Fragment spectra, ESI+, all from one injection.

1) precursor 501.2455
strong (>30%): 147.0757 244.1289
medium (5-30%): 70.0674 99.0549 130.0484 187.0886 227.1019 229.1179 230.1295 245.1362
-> The ion is C24H33N6O6+. Retention time: 3.1 min.
Peak formulas, by exact mass: 99.0549 C4H7N2O+ | 147.0757 C5H11N2O3+ | 227.1019 C10H15N2O4+ | 229.1179 C10H17N2O4+ | 230.1295 C13H16N3O+ | 244.1289 C10H18N3O4+ | 245.1362 C8H17N6O3+

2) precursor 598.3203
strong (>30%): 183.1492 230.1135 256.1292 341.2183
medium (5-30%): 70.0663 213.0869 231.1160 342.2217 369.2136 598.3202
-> C26H44N7O9+; most likely C26H43N7O9 as [M+H]+. No structure assigned. Retention time: 3.0 min.
Ranked candidates for C26H43N7O9 [M+H]+: CCC(C)C(NC(=O)C1CCCN1C(=O)CNC(=O)C(N)C(C)O)C(=O)N1CCCC1C(=O)NC(CC(N)=O)C(=O)O (in silico): 0.15 | other: 0.85
Peak formulas, by exact mass: 183.1492 C10H19N2O+ | 213.0869 C9H13N2O4+ | 230.1135 C9H16N3O4+ | 256.1292 C11H18N3O4+ | 598.3202 precursor

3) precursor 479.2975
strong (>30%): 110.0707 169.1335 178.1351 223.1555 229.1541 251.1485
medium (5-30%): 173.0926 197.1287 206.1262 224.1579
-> C23H39N6O5+; most likely C23H38N6O5 as [M+H]+. No structure assigned. Retention time: 3.4 min.
Peak formulas, by exact mass: 110.0707 C5H8N3+ | 169.1335 C9H17N2O+ | 173.0926 C7H13N2O3+ | 178.1351 C12H18O+• | 197.1287 C10H17N2O2+ | 223.1555 C11H19N4O+ | 229.1541 C11H21N2O3+

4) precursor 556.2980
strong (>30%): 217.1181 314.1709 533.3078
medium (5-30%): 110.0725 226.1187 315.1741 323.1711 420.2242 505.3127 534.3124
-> C25H42N5O9+; most likely C25H41N5O9 as [M+H]+. No structure assigned. Class: Polypeptides. Retention time: 3.2 min.
Peak formulas, by exact mass: 217.1181 C9H17N2O4+ | 226.1187 C10H16N3O3+ | 314.1709 C14H24N3O5+

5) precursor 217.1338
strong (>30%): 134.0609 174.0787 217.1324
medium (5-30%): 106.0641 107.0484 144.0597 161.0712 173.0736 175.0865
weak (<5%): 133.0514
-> C13H17N2O+; most likely C13H16N2O as [M+H]+. No structure assigned. Retention time: 3.4 min.
Peak formulas, by exact mass: 107.0484 C7H7O+ | 134.0609 C8H8NO+ (loss of C5H9N) | 161.0712 C9H9N2O+ (loss of C4H8) | 174.0787 C10H10N2O+• | 175.0865 C10H11N2O+ (loss of C3H6) | 217.1324 precursor

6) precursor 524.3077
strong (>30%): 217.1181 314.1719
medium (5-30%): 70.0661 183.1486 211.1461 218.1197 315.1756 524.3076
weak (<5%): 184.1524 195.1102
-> C25H42N5O7+; most likely C25H41N5O7 as [M+H]+. No structure assigned. Retention time: 3.1 min.
Ranked candidates for C25H41N5O7 [M+H]+: CCC(C)C(NC(=O)C1CCCN1)C(=O)N1CCCC1C(=O)N1CCCC1C(=O)NC(C(=O)O)C(C)O (in silico): 0.16 | CC(C)CC(NC(=O)C1CCCN1)C(=O)N1CCCC1C(=O)N1CCCC1C(=O)NC(C(=O)O)C(C)O (in silico): 0.08 | other: 0.76
Peak formulas, by exact mass: 70.0661 C4H8N+ | 183.1486 C10H19N2O+ | 217.1181 C9H17N2O4+ | 314.1719 C14H24N3O5+ | 524.3076 precursor

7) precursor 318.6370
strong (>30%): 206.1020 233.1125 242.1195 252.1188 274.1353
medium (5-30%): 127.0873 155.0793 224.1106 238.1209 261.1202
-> Unknown. Retention time: 3.1 min.

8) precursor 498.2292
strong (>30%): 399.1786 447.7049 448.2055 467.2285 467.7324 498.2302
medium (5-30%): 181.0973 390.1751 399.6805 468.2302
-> No confident match or formula. Retention time: 3.7 min.

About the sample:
Source given for the study: food metagenome
Instrument: maXis
Study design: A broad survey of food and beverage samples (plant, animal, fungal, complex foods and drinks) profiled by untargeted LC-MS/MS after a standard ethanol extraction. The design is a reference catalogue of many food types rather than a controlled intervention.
Extract: ethanol-water (19:1)
Method: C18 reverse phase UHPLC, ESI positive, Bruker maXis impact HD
Setting: solid material, frozen
Material: Cheese_sheep_hard
Study: GFOP - Food - Beverage - Data set 1
Keywords: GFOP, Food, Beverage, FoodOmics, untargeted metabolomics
